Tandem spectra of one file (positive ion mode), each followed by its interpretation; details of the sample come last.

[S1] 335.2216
#1 m=127.111 h=100
#2 m=333.242 h=90
#3 m=109.101 h=76 C8H13+
#4 m=335.220 h=75 C20H31O4+ precursor
#5 m=317.212 h=57 C20H29O3+
#6 m=145.101 h=55
#7 m=299.201 h=49 C20H27O2+
#8 m=301.216 h=48
#9 m=157.101 h=48
#10 m=119.085 h=46 C9H11+
#11 m=107.085 h=45 C8H11+
#12 m=105.070 h=44 C8H9+
#13 m=173.096 h=44 C12H13O+
#14 m=283.206 h=43
-> Ion formula C20H31O4+; adduct and structure open. (p = 1.00). Retention 512 s.

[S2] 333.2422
#1 m=333.242 h=100 C21H33O3+ precursor
#2 m=127.112 h=33
#3 m=301.216 h=30 C20H29O2+
#4 m=315.232 h=29 C21H31O2+
#5 m=109.101 h=22 C8H13+
#6 m=157.101 h=16
#7 m=119.085 h=15 C9H11+
#8 m=133.101 h=15
#9 m=283.206 h=15 C20H27O+
#10 m=151.112 h=15 C10H15O+
#11 m=105.070 h=15 C8H9+
#12 m=143.085 h=14
#13 m=175.112 h=13 C12H15O+
#14 m=161.096 h=13 C11H13O+
-> Ion formula C21H33O3+; adduct and structure open. (p = 0.99). Retention 516 s.

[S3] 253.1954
#1 m=197.133 h=100
#2 m=253.196 h=57 C19H25+ precursor
#3 m=182.109 h=40 C14H14+•
#4 m=169.101 h=19
#5 m=211.148 h=18
#6 m=195.118 h=17
#7 m=167.086 h=15 C13H11+
#8 m=156.093 h=10
#9 m=171.117 h=5
#10 m=142.077 h=3
-> Ion formula C19H25+; adduct and structure open. (p = 0.99). Retention 507 s.

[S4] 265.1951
#1 m=265.195 h=100 C20H25+ precursor
#2 m=209.132 h=30 C16H17+
#3 m=195.117 h=16 C15H15+
#4 m=235.147 h=15 C18H19+
#5 m=179.086 h=12 C14H11+
#6 m=183.117 h=10
#7 m=169.100 h=7
#8 m=157.101 h=6
-> Ion formula C20H25+; adduct and structure open. (p = 1.00). Retention 494 s.

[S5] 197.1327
#1 m=197.133 h=100
#2 m=167.086 h=51 C13H11+
#3 m=182.110 h=29
#4 m=165.070 h=18
#5 m=155.086 h=16
#6 m=169.101 h=12
#7 m=153.070 h=12 C12H9+
#8 m=141.070 h=10 C11H9+
#9 m=195.117 h=6
#10 m=107.086 h=5 C8H11+
-> Ion formula C15H17+; adduct and structure open. (p = 0.99). Retention 508 s.

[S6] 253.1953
#1 m=197.133 h=100
#2 m=253.195 h=60 C19H25+ precursor
#3 m=182.109 h=34 C14H14+•
#4 m=157.101 h=24
#5 m=169.101 h=22
#6 m=195.117 h=20 C15H15+
#7 m=171.118 h=14
#8 m=167.086 h=12
#9 m=143.085 h=6
#10 m=109.100 h=4
-> Ion formula C19H25+; adduct and structure open. (p = 0.99). Retention 539 s.

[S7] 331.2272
#1 m=331.227 h=100 C21H31O3+ precursor
#2 m=127.112 h=34
#3 m=189.127 h=33 C13H17O+
#4 m=187.112 h=23 C13H15O+
#5 m=157.101 h=21
#6 m=99.044 h=20 C5H7O2+
#7 m=109.101 h=19 C8H13+
#8 m=301.216 h=18 C20H29O2+
#9 m=315.232 h=17
#10 m=131.086 h=16
#11 m=143.085 h=16
#12 m=173.096 h=15 C12H13O+
#13 m=105.069 h=14 C8H9+
#14 m=313.217 h=14
-> Ion formula C21H31O3+; adduct and structure open. (p = 1.00). Retention 518 s.

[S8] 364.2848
#1 m=364.285 h=100 C22H38NO3+ precursor
#2 m=109.101 h=15 C8H13+
#3 m=107.086 h=13 C8H11+
#4 m=121.101 h=13
#5 m=95.085 h=12 C7H11+
#6 m=287.237 h=12 C20H31O+
#7 m=119.086 h=10 C9H11+
#8 m=135.117 h=10 C10H15+
#9 m=159.117 h=10
#10 m=145.101 h=9
#11 m=81.070 h=8 C6H9+
#12 m=93.070 h=8 C7H9+
#13 m=105.070 h=8 C8H9+
#14 m=269.226 h=7 C20H29+
-> Ion formula C22H38NO3+; adduct and structure open. (p = 0.99). Retention 525 s.

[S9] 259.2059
#1 m=173.133 h=100
#2 m=131.086 h=38
#3 m=259.206 h=35 C18H27O+ precursor
#4 m=157.102 h=34
#5 m=143.086 h=26
#6 m=145.101 h=23
#7 m=127.112 h=23
#8 m=105.070 h=23 C8H9+
#9 m=241.196 h=16
#10 m=91.055 h=13 C7H7+
#11 m=129.070 h=12 C10H9+
#12 m=133.102 h=11
#13 m=185.134 h=11
#14 m=159.118 h=10
-> Ion formula C18H27O+; adduct and structure open. (p = 1.00). Retention 497 s.

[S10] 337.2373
#1 m=127.112 h=100
#2 m=157.101 h=70
#3 m=145.101 h=68
#4 m=97.065 h=68 C6H9O+
#5 m=300.233 h=62
#6 m=109.101 h=52 C8H13+
#7 m=337.236 h=47 C20H33O4+ precursor
#8 m=283.206 h=46 C20H27O+
#9 m=171.117 h=45
#10 m=107.086 h=40 C8H11+
#11 m=131.086 h=37
#12 m=159.117 h=37
#13 m=119.085 h=36 C9H11+
#14 m=105.070 h=36 C8H9+
-> Ion formula C20H33O4+; adduct and structure open. (p = 1.00). Retention 526 s.

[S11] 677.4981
#1 m=303.232 h=100 C20H31O2+
#2 m=321.243 h=42 C20H33O3+
#3 m=339.253 h=40 C20H35O4+
#4 m=285.222 h=36 C20H29O+
#5 m=127.112 h=23
#6 m=304.236 h=20
#7 m=273.222 h=20 C19H29O+
#8 m=291.232 h=14 C19H31O2+
#9 m=145.101 h=11
#10 m=199.149 h=10
#11 m=340.257 h=8
#12 m=187.148 h=7
#13 m=159.117 h=7
#14 m=171.117 h=7
-> Ion formula C40H69O8+; adduct and structure open. (p = 0.98). Retention 539 s.

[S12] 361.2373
#1 m=109.101 h=100 C8H13+
#2 m=157.101 h=58
#3 m=145.101 h=53
#4 m=283.206 h=52 C20H27O+
#5 m=159.117 h=50
#6 m=107.085 h=50 C8H11+
#7 m=121.101 h=48
#8 m=287.237 h=46 C20H31O+
#9 m=173.133 h=45
#10 m=95.085 h=41 C7H11+
#11 m=185.133 h=41
#12 m=301.216 h=40 C20H29O2+
#13 m=119.086 h=38 C9H11+
#14 m=133.101 h=36
-> Ion formula C22H33O4+; adduct and structure open. (p = 1.00). Retention 526 s.

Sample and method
Sample origin: Dictyota pinnatifida
MS platform: impact II
Preparation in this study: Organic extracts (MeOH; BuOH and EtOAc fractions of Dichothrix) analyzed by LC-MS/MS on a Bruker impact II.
Data set: Sea Urchin Feeding studies
Accession: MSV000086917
